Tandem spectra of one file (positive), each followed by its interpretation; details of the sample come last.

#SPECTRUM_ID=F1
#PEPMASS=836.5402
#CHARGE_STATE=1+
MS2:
87.0415 ... 9
123.1180 ... 8
131.0857 ... 9 C10H11+
184.0735 ... 43
207.9947 ... 11
341.3093 ... 8
649.5204 ... 10
651.5375 ... 100
652.5396 ... 27
653.5405 ... 20
832.5767 ... 8
834.5554 ... 10
834.5994 ... 7
836.5309 ... 58 C46H79NO10P+ precursor
Assignment: Lipid: PS 40:6 (C46H78NO10P, [M+H]+). Only the total of carbons and double bonds is known. Retention 12.4 min.

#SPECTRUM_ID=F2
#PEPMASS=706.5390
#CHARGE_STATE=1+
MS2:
124.9994 ... 3
184.0722 ... 100 C5H15NO4P+
185.0747 ... 6
704.4877 ... 3
706.5387 ... 45 C38H77NO8P+ precursor
Assignment: Fragments are those of a phosphatidylcholine. Mass fits PC 30:0, C38H76NO8P, as [M+H]+. Sum composition; the individual chains are not resolved. Retention 12.7 min.

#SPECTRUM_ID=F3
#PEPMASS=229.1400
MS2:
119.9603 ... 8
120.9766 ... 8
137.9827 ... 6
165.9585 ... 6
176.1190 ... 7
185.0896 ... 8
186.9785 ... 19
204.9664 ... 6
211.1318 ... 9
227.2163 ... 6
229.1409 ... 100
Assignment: No confident match or formula. Retention 12.7 min.

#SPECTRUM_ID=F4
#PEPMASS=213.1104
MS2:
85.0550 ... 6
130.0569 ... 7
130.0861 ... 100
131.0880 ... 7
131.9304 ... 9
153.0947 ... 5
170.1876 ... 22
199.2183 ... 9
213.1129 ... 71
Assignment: Not annotated. Retention 12.7 min.

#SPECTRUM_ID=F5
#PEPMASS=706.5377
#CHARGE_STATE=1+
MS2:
184.0719 ... 100 C5H15NO4P+
185.0775 ... 5
706.5371 ... 44 C38H77NO8P+ precursor
Assignment: Level 3: PC 30:0 | C38H76NO8P | [M+H]+. Retention 12.8 min.

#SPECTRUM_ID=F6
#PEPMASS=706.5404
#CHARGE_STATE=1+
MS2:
124.9962 ... 3
184.0723 ... 100 C5H15NO4P+
185.0772 ... 6
704.4750 ... 4
706.5375 ... 29 C38H77NO8P+ precursor
Assignment: [M+H]+ of PC 30:0, C38H76NO8P (rule-based lipid annotation). Retention 12.8 min.

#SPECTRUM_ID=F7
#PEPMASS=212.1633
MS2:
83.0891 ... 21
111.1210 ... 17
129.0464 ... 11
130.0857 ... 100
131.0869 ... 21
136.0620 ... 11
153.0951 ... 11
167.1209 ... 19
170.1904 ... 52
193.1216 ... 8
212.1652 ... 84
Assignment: Unassigned. Retention 13.2 min.

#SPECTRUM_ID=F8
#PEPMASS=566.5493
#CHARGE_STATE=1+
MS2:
252.2674 ... 10 C17H34N+
264.2684 ... 100 C18H34N+
265.2699 ... 19
282.2800 ... 16
283.2803 ... 3
530.5355 ... 6
531.5322 ... 4
548.5399 ... 62 C36H70NO2+ loss of H2O
549.5417 ... 21
550.5512 ... 3
Assignment: Fragments are those of a ceramide. Mass fits Cer 18:1;O2/18:0, C36H71NO3, as [M+H]+. Retention 13.4 min.

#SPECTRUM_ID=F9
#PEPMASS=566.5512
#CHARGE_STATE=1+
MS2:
252.2672 ... 13 C17H34N+
264.2681 ... 79 C18H34N+
265.2727 ... 17
282.2789 ... 16 C18H36NO+
518.5370 ... 3
530.5297 ... 8 C36H68NO+ loss of 2 H2O
548.5396 ... 100 C36H70NO2+ loss of H2O
549.5430 ... 31
550.5481 ... 7
Assignment: Head-group and chain ions give ceramide: Cer 18:1;O2/18:0, C36H71NO3, [M+H]+. Retention 13.4 min.

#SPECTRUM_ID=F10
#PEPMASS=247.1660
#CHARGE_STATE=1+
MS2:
80.9460 ... 8
124.0025 ... 9
124.0867 ... 100 C6H10N3+
125.0857 ... 14
148.0868 ... 16 C8H10N3+ loss of C4H9N3
247.1634 ... 5 C12H19N6+ precursor
Assignment: The ion is C12H19N6+. Confidence 0.92. Retention 13.5 min.

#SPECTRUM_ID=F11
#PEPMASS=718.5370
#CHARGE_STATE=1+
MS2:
340.2925 ... 3
577.5168 ... 100 C37H69O4+
578.4236 ... 6
578.5222 ... 34
579.5420 ... 3
580.5134 ... 4
589.4929 ... 3
603.1199 ... 3
718.5384 ... 29 C39H77NO8P+ precursor
Assignment: [M+H]+ of PE 34:1, C39H76NO8P (rule-based lipid annotation). Retention 13.5 min.

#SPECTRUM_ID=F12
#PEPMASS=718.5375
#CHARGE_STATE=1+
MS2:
211.2414 ... 5 C15H31+
313.2772 ... 9
340.2953 ... 6
440.1906 ... 5
573.4996 ... 4
577.5197 ... 100 C37H69O4+
578.5226 ... 47
579.5209 ... 9
580.4935 ... 3
580.5506 ... 3
647.4069 ... 4
693.4218 ... 4
715.5126 ... 3
718.5386 ... 41 C39H77NO8P+ precursor
Assignment: Fragments are those of a phosphatidylethanolamine. Mass fits PE 34:1, C39H76NO8P, as [M+H]+. Retention 13.5 min.

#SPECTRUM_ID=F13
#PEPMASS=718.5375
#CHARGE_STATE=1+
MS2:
135.1145 ... 4
265.2513 ... 6 C18H33O+
308.2926 ... 4 C20H38NO+
456.5535 ... 4
577.3819 ... 3
577.5208 ... 100
578.5222 ... 35
579.5231 ... 8
715.5564 ... 3
718.5363 ... 42 C39H77NO8P+ precursor
Assignment: PE 34:1, C39H76NO8P, [M+H]+; phosphatidylethanolamine by its class-specific fragments. Retention 13.5 min.

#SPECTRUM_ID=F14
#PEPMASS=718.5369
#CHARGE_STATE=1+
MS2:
81.0700 ... 4
97.0963 ... 7
111.1180 ... 7
149.1309 ... 5 C11H17+
265.2542 ... 5
282.2781 ... 4 C18H36NO+
405.8352 ... 3
481.0735 ... 3
577.5184 ... 100 C37H69O4+
578.5242 ... 37
579.5424 ... 5
663.4504 ... 3
715.4399 ... 3
718.5369 ... 38 C39H77NO8P+ precursor
Assignment: Level 3: PE 34:1 | C39H76NO8P | [M+H]+. Retention 13.6 min.

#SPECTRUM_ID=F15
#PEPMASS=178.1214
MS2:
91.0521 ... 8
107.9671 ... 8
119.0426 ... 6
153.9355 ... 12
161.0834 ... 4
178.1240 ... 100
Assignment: Unassigned. Retention 13.6 min.

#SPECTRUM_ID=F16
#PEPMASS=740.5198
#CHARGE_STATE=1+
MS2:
120.9657 ... 26
145.9946 ... 8
164.0072 ... 33
308.2125 ... 8
577.5170 ... 22 C37H69O4+
578.4937 ... 7
599.5005 ... 25 C39H67O4+
600.5121 ... 8 C35H71NO4P+
603.5343 ... 24 C39H71O4+
672.6262 ... 8
697.4698 ... 12
736.4537 ... 7
737.5007 ... 10
740.5168 ... 100 C41H75NO8P+ precursor
Assignment: Lipid: PE 36:4 (C41H74NO8P, [M+H]+). Retention 13.7 min.

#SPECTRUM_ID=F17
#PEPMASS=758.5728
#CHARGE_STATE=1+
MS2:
86.0965 ... 4
101.0705 ... 5
124.9994 ... 7 C2H6O4P+
146.9786 ... 6
184.0723 ... 100 C5H15NO4P+
185.0745 ... 4
571.4682 ... 4
572.4791 ... 4
754.5338 ... 10
755.5381 ... 22
756.4933 ... 5
756.5364 ... 8
756.9943 ... 6
758.5700 ... 32 C42H81NO8P+ precursor
Assignment: Likely formula C42H80NO8P ([M+H]+, ion C42H81NO8P+). Likely class: Glycerophospholipids. Confidence 0.94. Retention 13.7 min.

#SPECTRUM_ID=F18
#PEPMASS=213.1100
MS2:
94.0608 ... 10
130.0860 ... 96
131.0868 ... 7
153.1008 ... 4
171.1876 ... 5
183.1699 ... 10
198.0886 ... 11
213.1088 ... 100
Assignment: Not annotated. Retention 14.0 min.

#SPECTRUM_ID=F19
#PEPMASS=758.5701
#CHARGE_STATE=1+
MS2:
101.0699 ... 6
125.0001 ... 4
146.9826 ... 10 C4H4O4P+
184.0726 ... 100 C5H15NO4P+
185.0735 ... 6
572.4709 ... 5
696.4658 ... 8
754.5383 ... 10
755.5394 ... 38
756.4991 ... 14
756.5475 ... 15
756.9940 ... 4
758.5693 ... 57 C42H81NO8P+ precursor
Assignment: Likely formula C42H80NO8P ([M+H]+, ion C42H81NO8P+). Likely class: Glycerophospholipids. Confidence 0.93. Retention 14.1 min.

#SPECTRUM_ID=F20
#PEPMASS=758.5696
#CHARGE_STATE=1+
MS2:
146.9807 ... 6
184.0721 ... 100 C5H15NO4P+
185.0753 ... 5
571.4645 ... 5
754.5343 ... 11
755.5391 ... 20
756.4980 ... 7
756.5455 ... 10
756.9999 ... 4
758.5673 ... 41 C42H81NO8P+ precursor
Assignment: Likely formula C42H80NO8P ([M+H]+, ion C42H81NO8P+). Confidence 0.93. Retention 14.5 min.

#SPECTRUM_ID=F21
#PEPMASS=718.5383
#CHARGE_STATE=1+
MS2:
227.9619 ... 4
239.2348 ... 10 C16H31O+
248.1054 ... 5 C17H14NO+
282.2783 ... 5 C18H36NO+
313.2752 ... 6
339.2888 ... 8 C21H39O3+
425.1212 ... 4
577.5182 ... 100 C37H69O4+
578.5176 ... 43
579.5222 ... 11
580.5170 ... 6
592.4821 ... 5 C36H67NO3P+
694.0644 ... 5
718.5405 ... 50 C39H77NO8P+ precursor
Assignment: Lipid: PE 34:1 (C39H76NO8P, [M+H]+). Retention 14.5 min.

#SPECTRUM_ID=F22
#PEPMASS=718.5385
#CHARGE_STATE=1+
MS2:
95.0838 ... 3
184.0707 ... 6
239.2373 ... 6 C16H31O+
265.2488 ... 8
308.2987 ... 8
313.2718 ... 4
577.5175 ... 100 C37H69O4+
578.5226 ... 28
579.5322 ... 5 C37H71O4+
718.5448 ... 43
Assignment: The ion is C39H77NO8P+. Likely class: Glycerophospholipids. Confidence 1.00. Retention 14.6 min.

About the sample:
Organism or sample type: Mus musculus
Instrument: maXis
Health: autism spectrum disorder model
Dataset: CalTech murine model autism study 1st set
